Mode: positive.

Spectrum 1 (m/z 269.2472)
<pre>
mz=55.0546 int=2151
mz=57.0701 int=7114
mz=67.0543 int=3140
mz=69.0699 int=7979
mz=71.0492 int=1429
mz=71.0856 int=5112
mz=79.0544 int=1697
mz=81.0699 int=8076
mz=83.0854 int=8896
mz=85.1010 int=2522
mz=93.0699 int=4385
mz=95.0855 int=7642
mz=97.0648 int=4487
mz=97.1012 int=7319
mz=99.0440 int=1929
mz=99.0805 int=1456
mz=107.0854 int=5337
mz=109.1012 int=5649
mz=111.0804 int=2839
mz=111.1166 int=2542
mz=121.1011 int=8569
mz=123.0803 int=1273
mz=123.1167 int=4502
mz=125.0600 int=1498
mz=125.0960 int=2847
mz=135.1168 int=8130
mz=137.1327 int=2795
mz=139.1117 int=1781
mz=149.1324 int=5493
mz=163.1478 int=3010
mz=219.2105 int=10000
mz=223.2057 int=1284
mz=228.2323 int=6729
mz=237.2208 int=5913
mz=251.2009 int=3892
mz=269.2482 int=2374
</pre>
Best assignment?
Likely formula C17H32O2 ([M+H]+, ion C17H33O2+). Class: Fatty Acyls. Estimated probability 0.76. It comes off at 463 s.

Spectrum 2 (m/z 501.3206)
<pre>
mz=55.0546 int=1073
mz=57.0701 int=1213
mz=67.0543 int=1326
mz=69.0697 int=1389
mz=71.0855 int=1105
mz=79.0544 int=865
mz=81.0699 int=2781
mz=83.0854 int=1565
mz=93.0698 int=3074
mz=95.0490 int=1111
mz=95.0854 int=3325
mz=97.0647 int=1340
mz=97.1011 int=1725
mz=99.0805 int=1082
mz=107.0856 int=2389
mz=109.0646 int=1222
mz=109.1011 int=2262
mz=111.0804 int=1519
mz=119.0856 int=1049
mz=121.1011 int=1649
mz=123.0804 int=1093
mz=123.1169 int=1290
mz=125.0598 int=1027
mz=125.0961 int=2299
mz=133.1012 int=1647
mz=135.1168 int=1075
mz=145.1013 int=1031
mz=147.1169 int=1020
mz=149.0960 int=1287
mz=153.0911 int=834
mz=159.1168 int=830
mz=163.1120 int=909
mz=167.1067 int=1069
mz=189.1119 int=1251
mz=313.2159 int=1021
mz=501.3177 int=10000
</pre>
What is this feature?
Composition C30H45O6+; not identified further. Estimated probability 0.99. It comes off at 401 s.

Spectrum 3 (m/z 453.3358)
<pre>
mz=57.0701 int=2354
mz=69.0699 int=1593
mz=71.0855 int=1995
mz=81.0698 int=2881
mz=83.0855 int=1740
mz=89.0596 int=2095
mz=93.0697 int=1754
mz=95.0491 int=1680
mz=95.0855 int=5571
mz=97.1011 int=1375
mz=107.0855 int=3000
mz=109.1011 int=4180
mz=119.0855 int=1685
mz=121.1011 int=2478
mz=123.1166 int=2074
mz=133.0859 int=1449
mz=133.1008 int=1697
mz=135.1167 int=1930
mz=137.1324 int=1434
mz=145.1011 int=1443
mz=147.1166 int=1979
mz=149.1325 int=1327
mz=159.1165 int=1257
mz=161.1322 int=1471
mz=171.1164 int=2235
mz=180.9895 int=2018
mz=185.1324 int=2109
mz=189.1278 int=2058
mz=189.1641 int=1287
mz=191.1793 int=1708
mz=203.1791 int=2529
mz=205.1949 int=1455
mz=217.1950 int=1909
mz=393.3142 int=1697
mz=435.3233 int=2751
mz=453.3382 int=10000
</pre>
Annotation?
Assigned ions: 109.1011 C8H13+, 107.0855 C8H11+, 95.0855 C7H11+. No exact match. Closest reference: Beta-Boswellic acid, CC1CCC2(C)CCC3(C)C(=CCC4C5(C)CCC(O)C(C)(C(=O)O)C5CCC43C)C2C1C ([M+H-H2O]+ 439.3571), shifted by +13.9793 (+O -H2). Ion formula C30H45O3+. Treat the relationship as a lead only. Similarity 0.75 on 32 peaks. It comes off at 447 s.

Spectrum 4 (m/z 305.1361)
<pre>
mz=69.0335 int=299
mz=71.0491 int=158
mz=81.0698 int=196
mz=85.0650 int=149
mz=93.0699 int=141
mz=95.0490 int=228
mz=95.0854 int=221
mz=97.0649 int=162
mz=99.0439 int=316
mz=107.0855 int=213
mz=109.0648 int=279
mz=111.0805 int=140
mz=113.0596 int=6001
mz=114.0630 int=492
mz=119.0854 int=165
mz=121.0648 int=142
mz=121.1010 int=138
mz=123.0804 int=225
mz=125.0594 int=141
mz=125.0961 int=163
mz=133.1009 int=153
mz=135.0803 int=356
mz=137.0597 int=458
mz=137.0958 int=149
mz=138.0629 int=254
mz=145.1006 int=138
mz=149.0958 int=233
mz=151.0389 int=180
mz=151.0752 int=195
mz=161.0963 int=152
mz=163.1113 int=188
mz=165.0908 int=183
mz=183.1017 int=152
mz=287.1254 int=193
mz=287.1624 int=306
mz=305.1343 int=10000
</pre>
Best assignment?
Likely formula C15H22O5 ([M+Na]+, ion C15H22NaO5+). Estimated probability 0.90. It comes off at 234 s.

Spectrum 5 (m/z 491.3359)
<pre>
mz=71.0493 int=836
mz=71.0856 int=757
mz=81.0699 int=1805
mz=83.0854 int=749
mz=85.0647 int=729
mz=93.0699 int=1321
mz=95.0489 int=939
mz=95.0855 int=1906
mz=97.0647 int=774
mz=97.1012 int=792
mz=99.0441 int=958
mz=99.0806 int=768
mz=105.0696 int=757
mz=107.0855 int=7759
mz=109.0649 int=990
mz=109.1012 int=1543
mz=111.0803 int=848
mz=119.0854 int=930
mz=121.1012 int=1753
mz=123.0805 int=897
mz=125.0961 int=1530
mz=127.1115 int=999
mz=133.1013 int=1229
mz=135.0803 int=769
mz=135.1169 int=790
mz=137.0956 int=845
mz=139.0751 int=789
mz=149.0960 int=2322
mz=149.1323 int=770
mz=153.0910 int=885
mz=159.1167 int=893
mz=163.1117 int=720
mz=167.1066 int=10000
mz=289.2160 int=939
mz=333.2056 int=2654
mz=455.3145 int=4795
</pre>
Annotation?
Peaks explained: 455.3145 C29H43O4+, 167.1066 C10H15O2+, 107.0855 C8H11+. Tentative composition C29H47O6+. Estimated probability 0.81. It comes off at 374 s.

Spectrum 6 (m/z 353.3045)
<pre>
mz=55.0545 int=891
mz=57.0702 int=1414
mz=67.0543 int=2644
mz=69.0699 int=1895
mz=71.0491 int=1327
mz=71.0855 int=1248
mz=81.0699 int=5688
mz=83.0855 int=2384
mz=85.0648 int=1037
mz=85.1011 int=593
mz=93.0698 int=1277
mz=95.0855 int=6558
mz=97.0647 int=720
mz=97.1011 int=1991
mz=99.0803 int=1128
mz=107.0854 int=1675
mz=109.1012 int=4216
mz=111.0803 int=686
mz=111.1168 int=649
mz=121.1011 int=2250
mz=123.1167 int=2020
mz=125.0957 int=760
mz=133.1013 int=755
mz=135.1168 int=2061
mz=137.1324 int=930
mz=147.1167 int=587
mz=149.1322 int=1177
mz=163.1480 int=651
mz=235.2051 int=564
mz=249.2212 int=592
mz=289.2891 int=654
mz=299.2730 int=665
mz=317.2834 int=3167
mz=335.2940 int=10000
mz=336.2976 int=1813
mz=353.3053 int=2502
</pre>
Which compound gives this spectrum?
Assigned ions: 335.2940 C22H39O2+, 95.0855 C7H11+. Composition C22H41O3+; not identified further. Estimated probability 0.99. It comes off at 424 s.

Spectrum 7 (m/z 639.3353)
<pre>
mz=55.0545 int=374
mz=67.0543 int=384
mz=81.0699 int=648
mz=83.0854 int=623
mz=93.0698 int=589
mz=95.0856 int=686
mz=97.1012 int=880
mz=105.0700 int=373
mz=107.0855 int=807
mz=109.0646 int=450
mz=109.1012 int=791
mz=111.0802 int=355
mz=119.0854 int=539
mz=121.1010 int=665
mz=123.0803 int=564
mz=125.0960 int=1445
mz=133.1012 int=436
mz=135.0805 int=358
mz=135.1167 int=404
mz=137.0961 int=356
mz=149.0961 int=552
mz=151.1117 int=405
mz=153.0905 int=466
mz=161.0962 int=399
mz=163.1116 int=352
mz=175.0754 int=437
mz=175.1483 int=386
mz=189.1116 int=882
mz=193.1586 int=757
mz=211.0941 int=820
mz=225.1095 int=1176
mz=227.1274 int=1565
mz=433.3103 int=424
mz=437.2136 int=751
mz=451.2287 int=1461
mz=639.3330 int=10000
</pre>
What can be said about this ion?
Likely formula C31H52O12 ([M+Na]+, ion C31H52NaO12+). Another ion of the same compound would help confirm this. Estimated probability 0.91. It comes off at 344 s.

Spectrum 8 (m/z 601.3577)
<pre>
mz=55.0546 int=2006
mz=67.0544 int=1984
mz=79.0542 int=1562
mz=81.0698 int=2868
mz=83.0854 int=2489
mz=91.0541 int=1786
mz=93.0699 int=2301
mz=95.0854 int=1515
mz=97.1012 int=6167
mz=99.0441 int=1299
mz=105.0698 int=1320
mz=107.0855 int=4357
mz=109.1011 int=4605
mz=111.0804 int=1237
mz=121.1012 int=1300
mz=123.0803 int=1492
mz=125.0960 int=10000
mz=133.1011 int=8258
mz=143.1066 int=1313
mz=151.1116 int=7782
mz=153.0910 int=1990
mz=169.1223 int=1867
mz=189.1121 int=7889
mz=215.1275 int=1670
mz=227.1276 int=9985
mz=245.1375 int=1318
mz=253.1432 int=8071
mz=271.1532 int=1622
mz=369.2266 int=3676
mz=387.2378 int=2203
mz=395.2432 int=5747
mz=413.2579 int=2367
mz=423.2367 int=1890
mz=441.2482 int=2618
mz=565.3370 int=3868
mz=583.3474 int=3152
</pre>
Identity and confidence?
Assigned ions: 253.1432 C14H21O4+, 227.1276 C12H19O4+, 133.1011 C10H13+. The ion is best explained as C31H53O11+. It comes off at 361 s.

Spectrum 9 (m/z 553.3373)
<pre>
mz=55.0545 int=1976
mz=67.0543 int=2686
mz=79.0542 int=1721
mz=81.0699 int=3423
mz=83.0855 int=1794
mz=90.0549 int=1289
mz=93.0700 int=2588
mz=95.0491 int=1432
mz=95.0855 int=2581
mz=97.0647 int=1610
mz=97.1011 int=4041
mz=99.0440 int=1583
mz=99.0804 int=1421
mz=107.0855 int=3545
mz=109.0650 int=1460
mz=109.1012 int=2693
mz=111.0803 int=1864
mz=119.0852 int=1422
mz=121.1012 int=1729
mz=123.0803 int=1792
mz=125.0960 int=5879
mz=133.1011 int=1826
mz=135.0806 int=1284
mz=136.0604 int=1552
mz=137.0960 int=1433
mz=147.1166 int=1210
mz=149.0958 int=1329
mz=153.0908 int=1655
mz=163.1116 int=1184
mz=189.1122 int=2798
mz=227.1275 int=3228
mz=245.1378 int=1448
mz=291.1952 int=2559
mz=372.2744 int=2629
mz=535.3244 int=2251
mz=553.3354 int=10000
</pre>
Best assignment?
Formula only (level 4): ion C30H49O9+; adduct uncertain. It comes off at 361 s.

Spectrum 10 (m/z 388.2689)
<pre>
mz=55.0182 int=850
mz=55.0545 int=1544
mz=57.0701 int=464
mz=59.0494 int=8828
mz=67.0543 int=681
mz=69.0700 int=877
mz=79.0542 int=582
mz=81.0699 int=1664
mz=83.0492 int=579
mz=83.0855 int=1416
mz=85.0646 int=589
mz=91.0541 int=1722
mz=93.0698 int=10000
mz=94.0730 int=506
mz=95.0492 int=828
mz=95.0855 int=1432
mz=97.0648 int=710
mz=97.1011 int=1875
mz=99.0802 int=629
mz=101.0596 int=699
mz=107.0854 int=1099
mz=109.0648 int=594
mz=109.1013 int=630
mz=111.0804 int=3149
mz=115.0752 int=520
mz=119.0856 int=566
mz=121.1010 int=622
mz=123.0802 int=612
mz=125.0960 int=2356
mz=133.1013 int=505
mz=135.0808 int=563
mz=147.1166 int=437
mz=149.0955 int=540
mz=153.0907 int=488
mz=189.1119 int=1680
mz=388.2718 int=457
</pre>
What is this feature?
Likely formula C20H34O6 ([M+NH4]+, ion C20H38NO6+). Estimated probability 0.85. It comes off at 352 s.

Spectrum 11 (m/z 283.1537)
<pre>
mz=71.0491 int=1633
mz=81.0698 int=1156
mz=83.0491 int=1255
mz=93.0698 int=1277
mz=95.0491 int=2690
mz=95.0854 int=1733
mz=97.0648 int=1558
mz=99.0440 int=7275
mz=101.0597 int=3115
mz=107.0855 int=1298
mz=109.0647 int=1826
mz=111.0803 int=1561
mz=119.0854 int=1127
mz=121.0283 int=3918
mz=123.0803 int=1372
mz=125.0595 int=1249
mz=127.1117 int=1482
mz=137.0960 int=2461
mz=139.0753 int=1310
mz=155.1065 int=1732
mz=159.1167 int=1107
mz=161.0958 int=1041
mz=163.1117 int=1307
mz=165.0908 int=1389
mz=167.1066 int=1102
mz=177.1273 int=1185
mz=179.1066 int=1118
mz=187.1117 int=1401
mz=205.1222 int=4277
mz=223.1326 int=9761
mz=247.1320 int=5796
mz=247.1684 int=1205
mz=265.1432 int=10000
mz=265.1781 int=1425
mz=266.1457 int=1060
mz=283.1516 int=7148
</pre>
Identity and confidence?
Not annotated. It comes off at 224 s.

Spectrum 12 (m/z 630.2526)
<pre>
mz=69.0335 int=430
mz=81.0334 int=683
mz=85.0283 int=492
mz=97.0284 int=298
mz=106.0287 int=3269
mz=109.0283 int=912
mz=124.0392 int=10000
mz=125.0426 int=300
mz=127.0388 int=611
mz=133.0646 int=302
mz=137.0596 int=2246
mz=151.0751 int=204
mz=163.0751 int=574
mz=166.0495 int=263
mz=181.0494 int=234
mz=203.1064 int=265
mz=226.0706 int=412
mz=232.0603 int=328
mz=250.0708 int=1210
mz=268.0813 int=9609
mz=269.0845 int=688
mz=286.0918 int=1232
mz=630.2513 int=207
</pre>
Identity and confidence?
Composition C32H40NO12+; not identified further. Estimated probability 0.99. It comes off at 224 s.

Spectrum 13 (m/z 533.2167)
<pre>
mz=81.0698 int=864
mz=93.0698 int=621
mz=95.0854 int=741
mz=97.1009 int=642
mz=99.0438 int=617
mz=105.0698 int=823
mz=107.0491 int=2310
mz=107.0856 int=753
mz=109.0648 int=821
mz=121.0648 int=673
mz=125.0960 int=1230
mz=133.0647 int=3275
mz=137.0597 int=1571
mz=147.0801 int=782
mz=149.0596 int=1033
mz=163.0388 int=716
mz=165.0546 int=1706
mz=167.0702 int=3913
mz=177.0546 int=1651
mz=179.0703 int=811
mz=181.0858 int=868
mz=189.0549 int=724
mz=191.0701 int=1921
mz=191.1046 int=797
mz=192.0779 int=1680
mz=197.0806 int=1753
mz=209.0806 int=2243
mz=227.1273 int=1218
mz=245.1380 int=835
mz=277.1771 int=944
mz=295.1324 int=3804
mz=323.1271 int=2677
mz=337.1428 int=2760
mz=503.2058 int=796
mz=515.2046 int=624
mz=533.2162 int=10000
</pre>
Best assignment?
The ion is best explained as C31H33O8+. It comes off at 341 s.

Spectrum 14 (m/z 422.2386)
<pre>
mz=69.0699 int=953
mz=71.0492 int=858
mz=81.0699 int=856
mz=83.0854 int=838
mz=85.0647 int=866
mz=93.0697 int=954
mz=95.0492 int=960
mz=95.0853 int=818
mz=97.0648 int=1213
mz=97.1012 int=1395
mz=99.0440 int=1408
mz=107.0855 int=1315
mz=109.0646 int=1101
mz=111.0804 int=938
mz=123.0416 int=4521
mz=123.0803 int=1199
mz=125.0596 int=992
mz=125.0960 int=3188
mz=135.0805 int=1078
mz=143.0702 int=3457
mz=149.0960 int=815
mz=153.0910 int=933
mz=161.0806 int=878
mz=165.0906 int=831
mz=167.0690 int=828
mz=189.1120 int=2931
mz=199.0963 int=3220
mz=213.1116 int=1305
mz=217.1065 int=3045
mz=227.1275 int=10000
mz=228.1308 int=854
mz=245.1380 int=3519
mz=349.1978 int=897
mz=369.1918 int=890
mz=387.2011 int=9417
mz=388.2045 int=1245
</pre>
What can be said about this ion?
Composition C19H36NO9+; not identified further. Another ion of the same compound would help confirm this. Estimated probability 0.95. It comes off at 262 s.

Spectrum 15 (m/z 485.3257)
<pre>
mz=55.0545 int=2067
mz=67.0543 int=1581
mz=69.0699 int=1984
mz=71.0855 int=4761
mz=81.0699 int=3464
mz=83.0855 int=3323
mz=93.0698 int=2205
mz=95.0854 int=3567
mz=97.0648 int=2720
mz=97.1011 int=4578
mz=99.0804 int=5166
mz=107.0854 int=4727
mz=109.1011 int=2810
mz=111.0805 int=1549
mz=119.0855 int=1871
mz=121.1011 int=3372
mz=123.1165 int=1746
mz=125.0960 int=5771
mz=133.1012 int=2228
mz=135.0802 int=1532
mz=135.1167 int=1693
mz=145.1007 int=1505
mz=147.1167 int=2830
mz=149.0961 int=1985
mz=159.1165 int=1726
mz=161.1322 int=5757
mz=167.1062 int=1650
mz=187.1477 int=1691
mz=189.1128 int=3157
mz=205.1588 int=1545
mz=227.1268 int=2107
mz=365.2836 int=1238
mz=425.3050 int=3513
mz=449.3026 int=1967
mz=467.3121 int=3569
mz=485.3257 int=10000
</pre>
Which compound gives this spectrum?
Composition C30H45O5+; not identified further. Estimated probability 1.00. It comes off at 396 s.

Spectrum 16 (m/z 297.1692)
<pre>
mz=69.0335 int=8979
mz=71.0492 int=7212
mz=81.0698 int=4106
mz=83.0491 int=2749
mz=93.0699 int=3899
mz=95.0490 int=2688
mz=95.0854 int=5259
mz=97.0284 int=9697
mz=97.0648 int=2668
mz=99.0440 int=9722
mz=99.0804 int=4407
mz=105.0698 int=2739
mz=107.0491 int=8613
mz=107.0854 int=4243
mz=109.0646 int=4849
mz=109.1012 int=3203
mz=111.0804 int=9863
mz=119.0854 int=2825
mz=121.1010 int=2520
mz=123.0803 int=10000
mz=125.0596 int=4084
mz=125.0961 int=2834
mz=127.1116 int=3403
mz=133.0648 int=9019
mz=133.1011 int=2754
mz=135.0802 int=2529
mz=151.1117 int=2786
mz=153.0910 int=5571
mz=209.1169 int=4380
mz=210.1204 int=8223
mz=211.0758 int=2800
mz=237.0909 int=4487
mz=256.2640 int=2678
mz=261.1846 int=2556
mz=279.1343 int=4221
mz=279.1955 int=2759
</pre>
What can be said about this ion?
Composition C16H25O5+; not identified further. Estimated probability 0.98. It comes off at 253 s.

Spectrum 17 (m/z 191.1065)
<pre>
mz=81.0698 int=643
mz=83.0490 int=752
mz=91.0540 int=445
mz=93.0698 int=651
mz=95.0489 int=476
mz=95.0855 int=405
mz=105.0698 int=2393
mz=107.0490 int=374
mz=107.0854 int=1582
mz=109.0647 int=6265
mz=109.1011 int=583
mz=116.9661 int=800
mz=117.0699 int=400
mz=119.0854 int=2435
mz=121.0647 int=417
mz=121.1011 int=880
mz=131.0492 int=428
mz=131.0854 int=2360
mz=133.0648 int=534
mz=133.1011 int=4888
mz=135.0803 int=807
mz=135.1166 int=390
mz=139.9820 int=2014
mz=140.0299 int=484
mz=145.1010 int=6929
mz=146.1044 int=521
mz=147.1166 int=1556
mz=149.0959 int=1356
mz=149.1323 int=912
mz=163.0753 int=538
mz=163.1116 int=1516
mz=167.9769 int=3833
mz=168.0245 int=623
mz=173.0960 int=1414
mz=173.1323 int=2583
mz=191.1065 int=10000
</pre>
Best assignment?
Composition C12H15O2+; not identified further. Estimated probability 1.00. It comes off at 223 s.

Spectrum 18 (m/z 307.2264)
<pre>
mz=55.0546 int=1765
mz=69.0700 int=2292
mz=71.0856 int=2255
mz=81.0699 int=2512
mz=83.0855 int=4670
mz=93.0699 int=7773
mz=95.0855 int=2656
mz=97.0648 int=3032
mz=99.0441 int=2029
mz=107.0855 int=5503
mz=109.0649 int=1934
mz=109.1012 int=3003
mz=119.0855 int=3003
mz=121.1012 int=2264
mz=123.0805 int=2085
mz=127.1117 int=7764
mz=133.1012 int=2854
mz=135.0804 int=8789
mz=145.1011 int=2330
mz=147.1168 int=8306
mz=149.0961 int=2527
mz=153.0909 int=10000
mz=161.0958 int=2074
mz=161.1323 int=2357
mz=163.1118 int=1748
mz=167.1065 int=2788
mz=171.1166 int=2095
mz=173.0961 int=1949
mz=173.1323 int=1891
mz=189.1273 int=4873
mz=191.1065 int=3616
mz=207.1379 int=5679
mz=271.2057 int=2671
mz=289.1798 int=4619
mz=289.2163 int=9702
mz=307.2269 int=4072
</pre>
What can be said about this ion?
Composition C19H31O3+; not identified further. Estimated probability 1.00. It comes off at 328 s.

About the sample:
Source given for the study: built environment
Mass spectrometer: Q Exactive
Method: C18 positive ESI Q Exactive Plus
Extract: 50% ethanol
Dataset: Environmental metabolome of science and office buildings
